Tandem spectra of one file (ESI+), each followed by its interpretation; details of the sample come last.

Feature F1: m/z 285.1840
(71.0587 47)
(75.0443 70) (C3H7O2+)
(93.0700 51) (C7H9+)
(119.0855 55) (C9H11+)
(169.1005 76) (C13H13+)
(211.1109 56) (C15H15O+ loss of C4H10O)
(211.1470 70) (C16H19+ loss of C3H6O2)
(225.1279 76) (C16H17O+ loss of C3H8O)
(254.1660 118) (C18H22O+•)
(267.1738 204) (C19H23O+ loss of H2O)
(267.2090 53)
(285.1849 1000) (precursor)
-> The ion is C19H25O2+. Confidence 0.99. It comes off at 3.8 min.

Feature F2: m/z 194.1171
(58.0655 176) (C3H8N+)
(81.0701 36) (C6H9+)
(95.0857 30) (C7H11+ loss of C4H5NO2)
(107.0851 30) (C8H11+ loss of C3H5NO2)
(133.1008 32) (C10H13+ loss of CH3NO2)
(135.0438 747) (C8H7O2+ loss of C3H9N)
(194.1172 1000) (precursor)
-> The ion is C11H16NO2+. Confidence 1.00. It comes off at 3.9 min.
Ranked candidates for C11H16NO2 [M]+: 30% (4-carboxyphenyl)methyl-trimethylazanium, C[N+](C)(C)Cc1ccc(C(=O)O)cc1; 70% not listed

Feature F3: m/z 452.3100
(69.0701 48) (C5H9+)
(81.0701 53) (C6H9+)
(84.0810 41)
(95.0602 57) (C5H7N2+)
(97.1013 46)
(110.0711 1000) (C5H8N3+)
(125.0960 51) (C8H13O+)
(156.0766 801) (C6H10N3O2+)
(452.3114 902) (precursor)
-> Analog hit: His-CA | CC(CCC(=O)NC(Cc1c[nH]cn1)C(=O)O)C1CCC2C3C(O)CC4CC(O)CCC4(C)C3CC(O)C12C | [M+H-H2O]+ | delta -76.0313 | -C6H4. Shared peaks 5, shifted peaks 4. That gives C24H42N3O5+. The link is tentative. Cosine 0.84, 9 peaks. It comes off at 3.9 min.

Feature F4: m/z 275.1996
(55.0547 43) (C4H7+)
(69.0701 35) (C5H9+)
(79.0542 34) (C6H7+)
(81.0699 141) (C6H9+)
(83.0855 31) (C6H11+)
(91.0540 140) (C7H7+)
(93.0698 55) (C7H9+)
(95.0854 113) (C7H11+)
(105.0696 202) (C8H9+)
(107.0852 104) (C8H11+)
(117.0699 48) (C9H9+)
(119.0852 165) (C9H11+)
(121.0635 29)
(121.1008 33) (C9H13+)
(131.0851 49) (C10H11+)
(133.1007 173) (C10H13+)
(145.1010 98) (C11H13+)
(147.0798 37) (C10H11O+)
(147.1166 208) (C11H15+)
(157.1012 34) (C12H13+)
(159.1168 105) (C12H15+)
(163.1117 33) (C11H15O+)
(177.1269 37) (C12H17O+ loss of C6H10O)
(187.1116 47) (C13H15O+ loss of C5H12O)
(215.1794 35) (C16H23+ loss of C2H4O2)
(229.1952 51) (C17H25+ loss of CH2O2)
(257.1896 137) (C18H25O+ loss of H2O)
(275.1997 1000) (precursor)
-> The ion is C18H27O2+. Class: Fatty Acyls. Confidence 1.00. It comes off at 3.9 min.

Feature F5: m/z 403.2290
(64.0610 36)
(72.0446 49)
(74.0600 49)
(93.0698 35) (C7H9+)
(109.1016 50) (C8H13+)
(118.0496 429)
(158.0394 43)
(192.1088 37)
(248.2179 41)
(331.2085 851) (C15H32NaO6+ loss of C3H4O2)
(332.2118 65)
(367.2103 84)
(385.2356 46)
(403.2299 1000) (precursor)
-> Likely formula C18H36O8 ([M+Na]+, ion C18H36NaO8+). Class: Carboxylic acids and derivatives. Confidence 0.93. It comes off at 3.9 min.
Ranked candidates for C18H36O8 [M+Na]+: 30% CCC(C)COCCOCCOCCOCCOCCOCCC(=O)O; 30% CCCCCOCCOCCOCCOCCOCCOCCC(=O)O; 40% not listed

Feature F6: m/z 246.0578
(173.0827 30)
(176.0526 29) (C10H10NS+ loss of C3H2O2)
(184.0747 23) (C12H10NO+ loss of CH2OS)
(200.1158 24)
(203.0511 26)
(204.0470 163) (C11H10NOS+ loss of C2H2O)
(212.0703 260) (C13H10NO2+ loss of H2S)
(213.0777 36)
(228.0476 550) (C13H10NOS+ loss of H2O)
(246.0578 1000) (precursor)
-> Likely formula C13H11NO2S ([M+H]+, ion C13H12NO2S+). Confidence 0.94. It comes off at 3.9 min.

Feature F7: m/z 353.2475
(81.0699 148) (C6H9+)
(93.0698 109) (C7H9+)
(95.0853 186) (C7H11+)
(105.0696 64) (C8H9+)
(107.0855 53) (C8H11+)
(109.1012 59) (C8H13+)
(119.0852 126) (C9H11+)
(121.1010 66) (C9H13+)
(131.0855 67) (C10H11+)
(133.1006 70) (C10H13+)
(145.1012 116) (C11H13+)
(147.1165 45) (C11H15+)
(157.1010 204) (C12H13+)
(159.1165 161) (C12H15+)
(169.1005 118) (C13H13+)
(185.1322 47) (C14H17+)
(197.1323 49) (C15H17+)
(199.1472 50) (C15H19+)
(209.1323 49) (C16H17+)
(211.1479 144) (C16H19+)
(213.1639 46) (C16H21+)
(235.1484 48) (C18H19+)
(253.1584 50) (C18H21O+)
(317.2264 68) (C24H29+ loss of 2 H2O)
(335.2371 122) (C24H31O+ loss of H2O)
(336.2399 46)
(337.2515 45)
(353.2482 1000) (precursor)
-> Tentative composition C24H33O2+. Confidence 0.81. It comes off at 4.0 min.

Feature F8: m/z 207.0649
(67.0545 46)
(91.0541 482) (C7H7+ benzyl/tropylium)
(105.0696 40)
(119.0490 670) (C8H7O+ loss of C3H4O3)
(119.0854 52)
(133.1009 44)
(147.0438 677) (C9H7O2+ coumaroyl acylium)
(147.1164 123)
(161.1325 50)
(164.0472 53)
(175.0387 1000) (C10H7O3+ loss of CH4O)
(179.0700 99) (C10H11O3+ loss of CO)
(192.0415 43)
(207.0651 284) (precursor)
-> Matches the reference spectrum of Sinapic acid. Formula C11H12O5, ion [M+H-H2O]+, structure COc1cc(C=CC(=O)O)cc(OC)c1O. Regioisomers cannot be ruled out by MS2. Belongs to Phenylpropanoids and polyketides > Cinnamic acids and derivatives. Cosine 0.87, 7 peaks. It comes off at 4.0 min.

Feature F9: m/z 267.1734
(81.0697 76) (C6H9+)
(95.0853 143) (C7H11+)
(107.0853 46) (C8H11+)
(133.1016 49) (C10H13+)
(169.1013 191) (C13H13+ loss of C6H10O)
(173.0965 140) (C12H13O+ loss of C7H10)
(185.0951 47) (C13H13O+ loss of C6H10)
(187.1115 74) (C13H15O+ loss of C6H8)
(193.1005 128) (C15H13+ loss of C4H10O)
(197.0958 80) (C14H13O+ loss of C5H10)
(199.1115 43) (C14H15O+ loss of C5H8)
(207.1156 60) (C16H15+ loss of C3H8O)
(209.1323 219) (C16H17+ loss of C3H6O)
(211.1114 1000) (C15H15O+ loss of C4H8)
(212.1148 45)
(221.1318 47) (C17H17+ loss of C2H6O)
(225.1277 149) (C16H17O+ loss of C3H6)
(249.1630 165) (C19H21+ loss of H2O)
(250.1448 44)
(267.1736 678) (precursor)
-> The ion is C19H23O+. Confidence 0.99. It comes off at 4.0 min.

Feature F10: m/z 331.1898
(81.0702 77) (C6H9+)
(84.0812 40)
(91.9113 65)
(93.0699 56) (C7H9+)
(95.0856 130) (C7H11+)
(105.0697 48) (C8H9+)
(109.1013 75) (C8H13+)
(119.0858 69) (C9H11+)
(133.1013 44) (C10H13+)
(135.1171 73) (C10H15+)
(147.1169 61) (C11H15+)
(149.0958 40) (C10H13O+)
(149.1328 50) (C11H17+)
(155.0855 58) (C12H11+)
(159.1159 40) (C12H15+)
(161.1326 80) (C12H17+)
(173.0961 136) (C12H13O+)
(175.1478 56) (C13H19+)
(187.1114 74) (C13H15O+)
(209.1331 150) (C16H17+)
(211.1114 453) (C15H15O+)
(211.1488 46) (C16H19+)
(222.8753 41)
(267.1736 1000) (C19H23O+ loss of CH2O2 + H2O)
(268.1789 159)
(285.1834 433) (C19H25O2+ loss of CH2O2)
(299.0000 75)
(331.1908 300) (precursor)
-> Likely formula C20H26O4 ([M+H]+, ion C20H27O4+). Confidence 0.82. It comes off at 4.0 min.
Ranked candidates for C20H26O4 [M+H]+: 34% 15-Hydroxy-7-oxodehydroabietic acid, CC(C)(O)c1ccc2c(c1)C(=O)CC1C(C)(C(=O)O)CCCC21C; 9% C=C1C(=O)C23CCC4C(C)(C(=O)O)CCCC4(C)C2=CCC1(O)C3; 7% C=C(CO)c1ccc2c(c1)C(O)CC1C(C)(C(=O)O)CCCC21C; 4% C=C1C(=O)C23CC1CC=C2C1(C)CCCC(C)(C(=O)O)C1C(O)C3; 46% not listed

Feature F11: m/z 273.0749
(69.0743 40)
(91.0541 42) (C7H7+)
(93.0698 61) (C7H9+)
(95.0490 107) (C6H7O+)
(95.0857 68)
(107.0494 349) (C7H7O+)
(107.0852 42)
(119.0851 89)
(121.0647 48) (C8H9O+)
(121.1012 69)
(123.0439 1000) (C7H7O2+)
(131.0853 47)
(145.1007 150)
(151.0392 319) (C8H7O3+)
(151.0499 48)
(153.0183 170) (C7H5O4+)
(157.1004 48)
(175.1121 67)
(179.0342 534) (C9H7O4+ loss of C6H6O)
(227.0706 188) (C14H11O3+ loss of CH2O2)
(255.0645 360) (C15H11O4+ loss of H2O)
(273.0754 876) (precursor)
-> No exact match. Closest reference: Dihydrodaidzein, O=C1c2ccc(O)cc2OCC1c1ccc(O)cc1 ([M+H]+ 257.0808), shifted by +15.9949 (+O). 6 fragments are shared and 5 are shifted. That gives C15H12O5 ([M+H]+). Treat the relationship as a lead only. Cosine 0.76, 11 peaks. It comes off at 4.0 min.

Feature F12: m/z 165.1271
(57.0338 33) (C3H5O+)
(67.0544 131) (C5H7+ loss of C6H10O)
(69.0700 32) (C5H9+ loss of C6H8O)
(79.0542 110) (C6H7+ loss of C5H10O)
(81.0699 281) (C6H9+ loss of C5H8O)
(83.0491 48) (C5H7O+ loss of C6H10)
(91.0540 149) (C7H7+ loss of C4H10O)
(93.0697 176) (C7H9+ loss of C4H8O)
(95.0854 102) (C7H11+ loss of C4H6O)
(97.0646 103) (C6H9O+ loss of C5H8)
(105.0697 267) (C8H9+ loss of C3H8O)
(107.0853 147) (C8H11+ loss of C3H6O)
(109.0646 101) (C7H9O+ loss of C4H8)
(119.0853 247) (C9H11+ loss of C2H6O)
(121.1009 315) (C9H13+ loss of C2H4O)
(123.0801 53) (C8H11O+ loss of C3H6)
(123.1166 52) (C9H15+ loss of C2H2O)
(147.1165 647) (C11H15+ loss of H2O)
(148.1198 47)
(165.1271 1000) (precursor)
-> The ion is C11H17O+. Class: Organooxygen compounds. May be an in-source fragment. Confidence 1.00. It comes off at 4.0 min.

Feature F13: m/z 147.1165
(67.0544 89) (C5H7+ loss of C6H8)
(69.0700 45) (C5H9+ loss of C6H6)
(79.0542 80) (C6H7+ loss of C5H8)
(81.0698 76) (C6H9+ loss of C5H6)
(91.0540 417) (C7H7+ loss of C4H8)
(93.0697 45) (C7H9+ loss of C4H6)
(105.0696 738) (C8H9+ loss of C3H6)
(119.0853 734) (C9H11+ loss of C2H4)
(120.0886 38)
(145.1010 37)
(147.1165 1000) (precursor)
-> The ion is C11H15+. Confidence 1.00. It comes off at 4.0 min.

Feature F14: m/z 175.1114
(55.0182 30) (C3H3O+)
(67.0544 48) (C5H7+)
(79.0542 33) (C6H7+ loss of C6H8O)
(81.0699 43) (C6H9+ loss of C6H6O)
(91.0541 92) (C7H7+ loss of C5H8O)
(93.0697 20) (C7H9+ loss of C5H6O)
(97.0647 30) (C6H9O+ loss of C6H6)
(105.0697 63) (C8H9+ loss of C4H6O)
(107.0490 15) (C7H7O+ loss of C5H8)
(109.0648 17) (C7H9O+ loss of C5H6)
(119.0854 114) (C9H11+ loss of C3H4O)
(129.0696 96) (C10H9+ loss of C2H6O)
(131.0853 70) (C10H11+ loss of C2H4O)
(133.0641 17) (C9H9O+ loss of C3H6)
(133.1010 72) (C10H13+ loss of C2H2O)
(142.0773 31)
(147.0802 28) (C10H11O+ loss of C2H4)
(147.1165 103) (C11H15+ loss of CO)
(157.1010 354) (C12H13+ loss of H2O)
(158.1045 28)
(175.1114 1000) (precursor)
-> The ion is C12H15O+. May be an in-source fragment. Confidence 1.00. It comes off at 4.0 min.

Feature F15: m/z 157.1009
(79.0543 16) (C6H7+ loss of C6H6)
(91.0540 34) (C7H7+ loss of C5H6)
(110.0712 18)
(115.0540 46) (C9H7+ loss of C3H6)
(115.9640 28)
(125.0023 17)
(128.0616 34)
(129.0696 390) (C10H9+ loss of C2H4)
(130.0731 19)
(142.0774 142) (C11H10+•)
(157.1010 1000) (precursor)
-> The ion is C12H13+. Confidence 1.00. It comes off at 4.1 min.

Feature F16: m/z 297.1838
(67.0545 44) (C5H7+)
(81.0698 45) (C6H9+)
(111.0437 93) (C6H7O2+)
(113.0593 108) (C6H9O2+)
(133.1007 45) (C10H13+)
(143.0859 42) (C11H11+)
(147.1163 56) (C11H15+)
(171.1165 57) (C13H15+)
(173.1322 224) (C13H17+)
(181.1007 108) (C14H13+)
(183.1162 52) (C14H15+)
(187.1481 43) (C14H19+)
(197.1321 108) (C15H17+)
(209.1322 1000) (C16H17+ loss of C4H8O2)
(211.1476 54) (C16H19+ loss of C4H6O2)
(237.1268 141) (C17H17O+ loss of C3H8O)
(251.1788 624) (C19H23+ loss of CH2O2)
(297.1841 720) (precursor)
-> Likely formula C20H24O2 ([M+H]+, ion C20H25O2+). Confidence 0.93. It comes off at 4.1 min.
Ranked candidates for C20H24O2 [M+H]+: 44% CC(C)c1ccc2c(c1)CCC1C3=C(CCC21C)C(=O)OC3; 56% not listed

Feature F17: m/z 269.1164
(107.0490 85) (C7H7O+)
(121.0647 124) (C8H9O+)
(175.0750 1000) (C11H11O2+ loss of C6H6O)
(251.1064 380) (C17H15O2+ loss of H2O)
(269.1165 647) (precursor)
-> The ion is C17H17O3+. Confidence 1.00. It comes off at 4.1 min.

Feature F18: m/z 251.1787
(81.0700 38) (C6H9+)
(123.0910 33)
(167.0854 172) (C13H11+ loss of C6H12)
(195.1157 54) (C15H15+ loss of C4H8)
(209.1319 609) (C16H17+ loss of C3H6)
(210.1346 34)
(233.1642 128)
(251.1793 1000) (precursor)
-> The ion is C19H23+. Confidence 0.99. It comes off at 4.1 min.

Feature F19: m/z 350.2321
(81.0700 36) (C6H9+)
(91.9096 36)
(93.0697 60) (C7H9+)
(95.0853 52) (C7H11+)
(150.0915 40) (C9H12NO+)
(168.1020 43) (C9H14NO2+)
(264.1593 136) (C15H22NO3+ loss of C5H10O)
(303.7325 35)
(314.2119 58) (C20H28NO2+ loss of 2 H2O)
(332.2215 872) (C20H30NO3+ loss of H2O)
(333.2251 47)
(350.2326 1000) (precursor)
-> The ion is C20H32NO4+. Confidence 1.00. It comes off at 4.1 min.

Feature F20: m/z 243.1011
(105.0696 125) (C8H9+)
(107.0489 561) (C7H7O+ hydroxybenzyl)
(123.0438 838) (C7H7O2+)
(133.0645 1000) (C9H9O+)
(149.0590 57) (C9H9O2+ (piece *C1COc2cc(O)ccc2C1))
(243.1015 59) (precursor)
-> Equol, C15H14O3, [M+H]+, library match (level 2). SMILES C1(c2ccc(O)cc2)COc2cc(O)ccc2C1. (Isoflavonoids). It comes off at 4.2 min.

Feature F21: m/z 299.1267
(105.0696 42) (C8H9+)
(107.0490 706) (C7H7O+ (piece *Cc1cccc(O)c1))
(121.0647 69) (C8H9O+)
(133.0646 1000) (C9H9O+)
(145.0647 60) (C10H9O+)
(149.0591 75) (C9H9O2+)
(159.0805 73) (C11H11O+)
(235.1118 96) (C17H15O+ loss of CH2O2 + H2O)
(245.0947 89) (C18H13O+ loss of 3 H2O)
(263.1059 175) (C18H15O2+ loss of 2 H2O)
(281.1161 151) (C18H17O3+ loss of H2O)
(299.1260 77) (precursor)
-> C18H18O4, seen as [M+H]+. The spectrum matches Enterolactone, O=C1OCC(Cc2cccc(O)c2)C1Cc1cccc(O)c1 (MSI level 2). (Lignans, neolignans and related compounds > Furanoid lignans). It comes off at 4.3 min.

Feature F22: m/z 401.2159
(55.0547 267) (C4H7+)
(67.0545 184) (C5H7+)
(79.0544 190) (C6H7+)
(81.0698 204) (C6H9+)
(83.0490 86) (C5H7O+)
(83.0855 337) (C6H11+)
(91.0539 84) (C7H7+)
(93.0698 342) (C7H9+)
(97.1011 821) (C7H13+)
(107.0853 562) (C8H11+)
(117.0695 88) (C9H9+)
(121.1011 668) (C9H13+)
(125.0959 1000) (C8H13O+)
(131.0853 391) (C10H11+)
(133.0646 170) (C9H9O+)
(135.0799 179) (C9H11O+)
(149.0959 892) (C10H13O+)
(153.0912 150) (C9H13O2+)
(159.0804 259) (C11H11O+)
(167.1065 401) (C10H15O2+)
(171.1017 174) (C9H15O3+)
(177.0908 515) (C11H13O2+)
(185.1168 91) (C10H17O3+)
(189.1117 951) (C9H17O4+)
(195.1013 320) (C11H15O3+)
(213.1119 349) (C11H17O4+)
(319.1900 135) (C19H27O4+ loss of CH6O4)
(401.2163 229) (precursor)
-> Likely formula C20H32O8 ([M+H]+, ion C20H33O8+). Confidence 0.92. It comes off at 4.3 min.

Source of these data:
Source: Mus musculus
Mass spectrometer: Q Exactive
Material: stool
Sleep: ad libitum
Strain: C57BL/6N
Treatment: MV
Extract: methanol-water (1:1)
Time: pre sleep deprivation
Latitude and longitude as deposited: 42.06 N, 87.67 W
Method: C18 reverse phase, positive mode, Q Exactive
Data set: ONR Primary - Stool
MassIVE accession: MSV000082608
